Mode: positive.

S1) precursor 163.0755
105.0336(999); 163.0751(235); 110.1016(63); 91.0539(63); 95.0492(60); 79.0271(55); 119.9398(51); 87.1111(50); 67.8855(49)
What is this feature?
Fragment formulas: 105.0336 C7H5O+, 91.0539 C7H7+. C10H11O2+; most likely C10H10O2 as [M+H]+. No structure assigned. RT 5.7 min.
Chance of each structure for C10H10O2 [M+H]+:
30% Benzoylacetone, CC(=O)CC(=O)c1ccccc1
21% Allyl benzoate, C=CCOC(=O)c1ccccc1
6% 1-(7-methoxycyclohepta-1,3,4,6-tetraen-1-yl)ethanone, COC1=CC=C=CC=C1C(C)=O
43% other

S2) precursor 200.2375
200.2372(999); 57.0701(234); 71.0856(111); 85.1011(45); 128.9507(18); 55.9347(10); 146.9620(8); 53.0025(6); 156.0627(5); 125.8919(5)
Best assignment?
Fragment formulas: 71.0856 C5H11+, 57.0701 C4H9+. Composition C13H30N+; not identified further. RT 6.1 min.

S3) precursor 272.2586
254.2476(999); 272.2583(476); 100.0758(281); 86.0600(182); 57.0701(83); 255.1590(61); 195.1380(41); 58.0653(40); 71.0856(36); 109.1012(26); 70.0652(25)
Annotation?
Peaks explained: 254.2476 C16H32NO+, 100.0758 C5H10NO+, 86.0600 C4H8NO+. C16H34NO2+; most likely C16H33NO2 as [M+H]+. No structure assigned. RT 6.0 min.
Chance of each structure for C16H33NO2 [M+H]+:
11% CCCCCCCCCCCCN1CCOC(O)C1 (in silico)
89% other

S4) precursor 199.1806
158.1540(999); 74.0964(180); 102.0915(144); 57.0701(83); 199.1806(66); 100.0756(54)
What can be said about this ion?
Main product ions: 158.1540 C9H20NO+, 102.0915 C5H12NO+, 100.0756 C5H10NO+, 74.0964 C4H12N+, 57.0701 C4H9+. Composition C11H23N2O+; not identified further. Class: Organic carbonic acids and derivatives. RT 6.0 min.

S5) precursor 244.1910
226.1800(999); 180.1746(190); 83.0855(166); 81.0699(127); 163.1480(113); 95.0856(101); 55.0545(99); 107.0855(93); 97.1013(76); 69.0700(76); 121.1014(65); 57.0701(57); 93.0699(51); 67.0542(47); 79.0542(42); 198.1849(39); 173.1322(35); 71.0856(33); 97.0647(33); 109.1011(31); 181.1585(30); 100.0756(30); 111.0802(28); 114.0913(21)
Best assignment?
Main product ions: 226.1800 C13H24NO2+, 180.1746 C12H22N+, 163.1480 C12H19+, 95.0856 C7H11+, 83.0855 C6H11+, 81.0699 C6H9+. C13H26NO3+; most likely C13H25NO3 as [M+H]+. No structure assigned. Class: Fatty Acyls. RT 5.4 min.
Chance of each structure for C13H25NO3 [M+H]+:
21% 13-amino-13-oxotridecanoic acid, NC(=O)CCCCCCCCCCCC(=O)O (in silico)
79% other

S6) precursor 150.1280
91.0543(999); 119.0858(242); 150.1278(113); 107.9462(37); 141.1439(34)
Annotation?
Peaks explained: 119.0858 C9H11+, 91.0543 C7H7+. Composition C10H16N+; not identified further. RT 6.2 min.

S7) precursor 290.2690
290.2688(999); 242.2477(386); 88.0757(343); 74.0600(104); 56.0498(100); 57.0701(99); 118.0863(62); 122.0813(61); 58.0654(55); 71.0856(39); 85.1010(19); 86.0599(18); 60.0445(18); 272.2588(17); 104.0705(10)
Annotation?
Peaks explained: 242.2477 C15H32NO+, 88.0757 C4H10NO+, 74.0600 C3H8NO+. Composition C16H36NO3+; not identified further. RT 6.0 min.

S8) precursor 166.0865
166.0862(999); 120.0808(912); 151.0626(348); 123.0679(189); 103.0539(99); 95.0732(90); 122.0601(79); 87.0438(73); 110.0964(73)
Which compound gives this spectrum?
Fragment formulas: 122.0601 C7H8NO+, 120.0808 C8H10N+, 103.0539 C8H7+, 87.0438 C4H7O2+. Composition C9H12NO2+; not identified further. RT 5.3 min.
Chance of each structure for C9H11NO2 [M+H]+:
15% 2-(4-aminophenyl)propanoic acid, CC(C(=O)O)c1ccc(N)cc1
9% 2,3-dimethyl-5-(methylamino)cyclohexa-2,5-diene-1,4-dione, CNC1=CC(=O)C(C)=C(C)C1=O
8% 2-amino-3,5,6-trimethylcyclohexa-2,5-diene-1,4-dione, CC1=C(C)C(=O)C(N)=C(C)C1=O
7% 3,5-dimethyl-2-(methylamino)cyclohexa-2,5-diene-1,4-dione, CNC1=C(C)C(=O)C(C)=CC1=O
61% other

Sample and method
Sample origin: Homo sapiens
Acquired on: Q Exactive
Clinical group: cystic fibrosis
Treatment: after Trikafta
Project: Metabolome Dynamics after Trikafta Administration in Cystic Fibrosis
Tags: Cystic fibrosis, TRIKAFTA
